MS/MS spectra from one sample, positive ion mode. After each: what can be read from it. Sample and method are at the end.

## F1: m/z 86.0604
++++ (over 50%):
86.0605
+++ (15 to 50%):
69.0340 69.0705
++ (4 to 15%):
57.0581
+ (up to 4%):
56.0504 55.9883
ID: Ion C4H8NO+, likely [M+H]+ of C4H7NO; structure open. Estimated probability 0.92. RT 3.8 min. Energy setting: 57.
Candidates, with the chance of each: 2-Pyrrolidinone, OC1=NCCC1 as [M+H]+ (0.12); gamma-Aminobutyric acid, NCCCC(=O)O as [M+H-H2O]+ (0.04); other (0.84)
Peaks: m/z 56.0504 C3H6N+ (loss of CH2O); m/z 69.0340 C4H5O+ (loss of NH3); m/z 86.0605 precursor

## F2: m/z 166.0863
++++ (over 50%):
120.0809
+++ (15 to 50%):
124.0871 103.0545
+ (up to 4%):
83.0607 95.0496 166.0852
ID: Putatively Phenylalanine (C9H11NO2, [M+H]+): NC(Cc1ccccc1)C(=O)O. RT 3.8 min. Energy setting: 57.
Peaks: m/z 103.0545 C8H7+ (loss of CH5NO2); m/z 120.0809 C8H10N+ (loss of CH2O2); m/z 166.0852 precursor

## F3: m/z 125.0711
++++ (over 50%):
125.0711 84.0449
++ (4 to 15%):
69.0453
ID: The ion is C6H9N2O+. Estimated probability 0.96. RT 3.7 min. Energy setting: 57.
Peaks: m/z 69.0453 C3H5N2+ (loss of C3H4O); m/z 84.0449 C4H6NO+ (loss of C2H3N); m/z 125.0711 precursor

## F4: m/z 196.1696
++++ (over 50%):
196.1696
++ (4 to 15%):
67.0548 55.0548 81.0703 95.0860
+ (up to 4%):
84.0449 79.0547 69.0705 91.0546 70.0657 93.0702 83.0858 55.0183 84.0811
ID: Ion C12H22NO+, likely [M+H]+ of C12H21NO; structure open. Estimated probability 0.75. RT 3.8 min. Energy setting: 57.
Candidates for C12H21NO [M+H]+, with the chance of each: 5-[(E)-oct-1-enyl]pyrrolidin-2-one, CCCCCCC=CC1CCC(=O)N1 (0.16); other (0.84)
Peaks: m/z 55.0183 C3H3O+ (loss of C9H19N); m/z 55.0548 C4H7+ (loss of C8H15NO); m/z 67.0548 C5H7+ (loss of C7H15NO); m/z 69.0705 C5H9+ (loss of C7H13NO); m/z 70.0657 C4H8N+ (loss of C8H14O); m/z 79.0547 C6H7+ (loss of C6H15NO); m/z 81.0703 C6H9+ (loss of C6H13NO); m/z 83.0858 C6H11+ (loss of C6H11NO); m/z 84.0449 C4H6NO+ (loss of C8H16); m/z 84.0811 C5H10N+ (loss of C7H12O); m/z 91.0546 C7H7+ (loss of C5H15NO); m/z 93.0702 C7H9+ (loss of C5H13NO); m/z 95.0860 C7H11+ (loss of C5H11NO); m/z 196.1696 precursor

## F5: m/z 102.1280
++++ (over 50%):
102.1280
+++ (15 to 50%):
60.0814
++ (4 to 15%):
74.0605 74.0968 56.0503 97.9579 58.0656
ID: The ion is C6H16N+. Estimated probability 1.00. RT 3.8 min. Energy setting: 57.
Peaks: m/z 58.0656 C3H8N+ (loss of C3H8); m/z 60.0814 C3H10N+ (loss of C3H6); m/z 74.0968 C4H12N+ (loss of C2H4); m/z 102.1280 precursor

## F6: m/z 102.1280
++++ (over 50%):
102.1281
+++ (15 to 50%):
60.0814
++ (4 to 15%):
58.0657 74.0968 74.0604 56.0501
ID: The ion is C6H16N+. Estimated probability 1.00. RT 3.7 min. Energy setting: 57.
Peaks: m/z 58.0657 C3H8N+ (loss of C3H8); m/z 60.0814 C3H10N+ (loss of C3H6); m/z 74.0968 C4H12N+ (loss of C2H4); m/z 102.1281 precursor

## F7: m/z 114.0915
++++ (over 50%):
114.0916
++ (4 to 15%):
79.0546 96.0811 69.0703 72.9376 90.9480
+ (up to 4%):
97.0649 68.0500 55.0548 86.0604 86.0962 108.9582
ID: The ion is C6H12NO+. Estimated probability 1.00. RT 3.7 min. Energy setting: 57.
Peaks: m/z 55.0548 C4H7+ (loss of C2H5NO); m/z 68.0500 C4H6N+ (loss of C2H6O); m/z 69.0703 C5H9+ (loss of CH3NO); m/z 79.0546 C6H7+ (loss of H2O + NH3); m/z 86.0604 C4H8NO+ (loss of C2H4); m/z 86.0962 C5H12N+ (loss of CO); m/z 96.0811 C6H10N+ (loss of H2O); m/z 97.0649 C6H9O+ (loss of NH3); m/z 114.0916 precursor

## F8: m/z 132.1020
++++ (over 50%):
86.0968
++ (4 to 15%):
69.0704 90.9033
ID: Ion C6H14NO2+, likely [M+H]+ of C6H13NO2; structure open. Estimated probability 0.94. RT 3.7 min. Energy setting: 57.
Candidates for C6H13NO2 [M+H]+, with the chance of each: Leucine, CC(C)CC(N)C(=O)O (0.29); Isoleucine, CCC(C)C(N)C(=O)O (0.13); Norleucine, CCCCC(N)C(=O)O (0.03); other (0.55)
Peaks: m/z 69.0704 C5H9+ (loss of CH5NO2); m/z 86.0968 C5H12N+ (loss of CH2O2)

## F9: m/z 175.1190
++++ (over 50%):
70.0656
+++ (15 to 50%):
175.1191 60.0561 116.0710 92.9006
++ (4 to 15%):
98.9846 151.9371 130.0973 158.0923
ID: Putatively Arginine (C6H14N4O2, [M+H]+): N=C(N)NCCCC(N)C(=O)O. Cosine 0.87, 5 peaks. RT 3.7 min. Energy setting: 57.
Peaks: m/z 70.0656 C4H8N+ (loss of C2H7N3O2); m/z 116.0710 C5H10NO2+ (loss of CH5N3); m/z 130.0973 C5H12N3O+ (loss of CH3NO); m/z 158.0923 C6H12N3O2+ (loss of NH3); m/z 175.1191 precursor

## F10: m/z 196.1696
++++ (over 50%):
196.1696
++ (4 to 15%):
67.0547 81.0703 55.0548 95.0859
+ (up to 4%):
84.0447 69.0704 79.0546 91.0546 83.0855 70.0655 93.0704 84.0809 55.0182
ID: Ion C12H22NO+, likely [M+H]+ of C12H21NO; structure open. Estimated probability 0.75. RT 3.7 min. Energy setting: 57.
Candidates for C12H21NO [M+H]+, with the chance of each: 5-[(E)-oct-1-enyl]pyrrolidin-2-one, CCCCCCC=CC1CCC(=O)N1 (0.16); other (0.84)
Peaks: m/z 55.0182 C3H3O+ (loss of C9H19N); m/z 55.0548 C4H7+ (loss of C8H15NO); m/z 67.0547 C5H7+ (loss of C7H15NO); m/z 69.0704 C5H9+ (loss of C7H13NO); m/z 70.0655 C4H8N+ (loss of C8H14O); m/z 79.0546 C6H7+ (loss of C6H15NO); m/z 81.0703 C6H9+ (loss of C6H13NO); m/z 83.0855 C6H11+ (loss of C6H11NO); m/z 84.0447 C4H6NO+ (loss of C8H16); m/z 84.0809 C5H10N+ (loss of C7H12O); m/z 91.0546 C7H7+ (loss of C5H15NO); m/z 93.0704 C7H9+ (loss of C5H13NO); m/z 95.0859 C7H11+ (loss of C5H11NO); m/z 196.1696 precursor

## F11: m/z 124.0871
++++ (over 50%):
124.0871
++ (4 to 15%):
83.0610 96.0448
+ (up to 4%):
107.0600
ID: The ion is C6H10N3+. Estimated probability 1.00. RT 3.7 min. Energy setting: 57.
Peaks: m/z 83.0610 C4H7N2+ (loss of C2H3N); m/z 107.0600 C6H7N2+ (loss of NH3); m/z 124.0871 precursor

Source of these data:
Mass spectrometer: Thermo Q Exactive HF hybrid Orbitrap
Preparation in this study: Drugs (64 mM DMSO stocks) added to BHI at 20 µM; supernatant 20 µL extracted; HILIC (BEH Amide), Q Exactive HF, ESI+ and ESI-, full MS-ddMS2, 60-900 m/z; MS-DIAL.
Material: bacterial growth medium
Dose: 20 µM
Run type: medium control
Treatment: Repaglinide
Medium: Brain Heart Infusion
Title: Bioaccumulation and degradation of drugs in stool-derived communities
